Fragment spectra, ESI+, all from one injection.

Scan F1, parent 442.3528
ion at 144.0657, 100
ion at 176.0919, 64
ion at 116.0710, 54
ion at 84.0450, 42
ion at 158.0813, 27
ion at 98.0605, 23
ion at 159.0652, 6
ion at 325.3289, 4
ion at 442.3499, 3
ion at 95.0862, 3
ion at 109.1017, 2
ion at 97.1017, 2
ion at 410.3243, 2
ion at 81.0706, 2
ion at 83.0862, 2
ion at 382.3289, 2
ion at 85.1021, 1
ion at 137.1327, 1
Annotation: Ion C25H48NO5+, likely [M+H]+ of C25H47NO5; structure open. Confidence 1.00. RT 11.6 min.
Peak formulas, by exact mass: m/z 442.3499 precursor; m/z 176.0919 C7H14NO4+; m/z 159.0652 C7H11O4+; m/z 158.0813 C7H12NO3+; m/z 144.0657 C6H10NO3+; m/z 116.0710 C5H10NO2+; m/z 98.0605 C5H8NO+; m/z 84.0450 C4H6NO+
Chance of each structure for C25H47NO5 [M+H]+: dimethyl (2S)-2-(octadecanoylamino)pentanedioate, CCCCCCCCCCCCCCCCCC(=O)NC(CCC(=O)OC)C(=O)OC (46%); none of these (54%)

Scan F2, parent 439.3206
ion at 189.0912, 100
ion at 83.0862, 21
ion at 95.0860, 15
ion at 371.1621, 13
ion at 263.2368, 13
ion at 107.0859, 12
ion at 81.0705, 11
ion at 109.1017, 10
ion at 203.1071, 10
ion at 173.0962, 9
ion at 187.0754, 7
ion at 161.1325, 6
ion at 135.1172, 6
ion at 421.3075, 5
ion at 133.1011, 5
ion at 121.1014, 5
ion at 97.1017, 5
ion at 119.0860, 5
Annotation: The ion is C29H43O3+. Confidence 0.99. RT 11.7 min.
Peak formulas, by exact mass: m/z 263.2368 C18H31O+; m/z 203.1071 C13H15O2+; m/z 189.0912 C12H13O2+; m/z 187.0754 C12H11O2+; m/z 173.0962 C12H13O+; m/z 161.1325 C12H17+; m/z 135.1172 C10H15+; m/z 133.1011 C10H13+; m/z 121.1014 C9H13+; m/z 119.0860 C9H11+; m/z 109.1017 C8H13+; m/z 107.0859 C8H11+; m/z 97.1017 C7H13+; m/z 95.0860 C7H11+; m/z 83.0862 C6H11+; m/z 81.0705 C6H9+

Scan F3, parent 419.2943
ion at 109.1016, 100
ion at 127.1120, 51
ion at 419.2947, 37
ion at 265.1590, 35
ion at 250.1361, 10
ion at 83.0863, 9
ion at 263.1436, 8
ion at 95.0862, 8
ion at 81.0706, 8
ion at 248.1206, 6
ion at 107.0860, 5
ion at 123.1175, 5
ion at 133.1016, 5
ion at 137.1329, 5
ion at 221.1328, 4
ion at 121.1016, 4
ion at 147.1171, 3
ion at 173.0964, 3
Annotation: Ion formula probably C29H39O2+. This ion alone may not settle the call. Confidence 0.87. RT 11.7 min.
Peak formulas, by exact mass: m/z 419.2947 precursor; m/z 265.1590 C19H21O+; m/z 263.1436 C19H19O+; m/z 250.1361 C18H18O+•; m/z 137.1329 C10H17+; m/z 133.1016 C10H13+; m/z 127.1120 C8H15O+; m/z 123.1175 C9H15+; m/z 109.1016 C8H13+; m/z 107.0860 C8H11+; m/z 95.0862 C7H11+; m/z 83.0863 C6H11+; m/z 81.0706 C6H9+

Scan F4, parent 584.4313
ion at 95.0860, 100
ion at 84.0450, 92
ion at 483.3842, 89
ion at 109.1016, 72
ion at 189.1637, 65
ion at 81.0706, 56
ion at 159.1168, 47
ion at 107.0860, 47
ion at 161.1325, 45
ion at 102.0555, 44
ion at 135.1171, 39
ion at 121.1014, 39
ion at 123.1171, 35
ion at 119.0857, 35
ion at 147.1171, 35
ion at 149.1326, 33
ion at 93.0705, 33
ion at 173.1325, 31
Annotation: The ion is C36H58NO5+. Class: Prenol lipids. Confidence 0.99. RT 11.8 min.
Peak formulas, by exact mass: m/z 483.3842 C32H51O3+; m/z 189.1637 C14H21+; m/z 173.1325 C13H17+; m/z 161.1325 C12H17+; m/z 159.1168 C12H15+; m/z 149.1326 C11H17+; m/z 147.1171 C11H15+; m/z 135.1171 C10H15+; m/z 123.1171 C9H15+; m/z 121.1014 C9H13+; m/z 119.0857 C9H11+; m/z 109.1016 C8H13+; m/z 107.0860 C8H11+; m/z 102.0555 C4H8NO2+; m/z 95.0860 C7H11+; m/z 93.0705 C7H9+; m/z 84.0450 C4H6NO+; m/z 81.0706 C6H9+

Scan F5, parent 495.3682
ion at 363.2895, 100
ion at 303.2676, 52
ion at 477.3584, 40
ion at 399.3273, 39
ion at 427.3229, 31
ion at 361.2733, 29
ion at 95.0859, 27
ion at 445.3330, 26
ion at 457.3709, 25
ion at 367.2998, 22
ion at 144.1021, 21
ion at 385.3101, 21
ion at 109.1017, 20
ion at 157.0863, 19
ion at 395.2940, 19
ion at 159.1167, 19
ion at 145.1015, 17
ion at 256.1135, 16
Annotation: Ion C29H51O6+, likely [M+H]+ of C29H50O6; structure open. Confidence 0.93. RT 11.8 min.
Peak formulas, by exact mass: m/z 477.3584 C29H49O5+ loss of H2O; m/z 445.3330 C28H45O4+ loss of CH6O2; m/z 427.3229 C28H43O3+ loss of CH8O3; m/z 399.3273 C27H43O2+ loss of C2H8O4; m/z 385.3101 C26H41O2+; m/z 367.2998 C26H39O+; m/z 363.2895 C23H39O3+; m/z 159.1167 C12H15+; m/z 157.0863 C8H13O3+; m/z 145.1015 C11H13+; m/z 109.1017 C8H13+; m/z 95.0859 C7H11+

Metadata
Source given for the study: environmental samples
Acquired on: Q Exactive
Preparation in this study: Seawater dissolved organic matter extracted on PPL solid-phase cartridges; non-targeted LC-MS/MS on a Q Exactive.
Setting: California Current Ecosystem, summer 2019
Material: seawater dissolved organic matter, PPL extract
Extract: PPL solid-phase extraction
Project: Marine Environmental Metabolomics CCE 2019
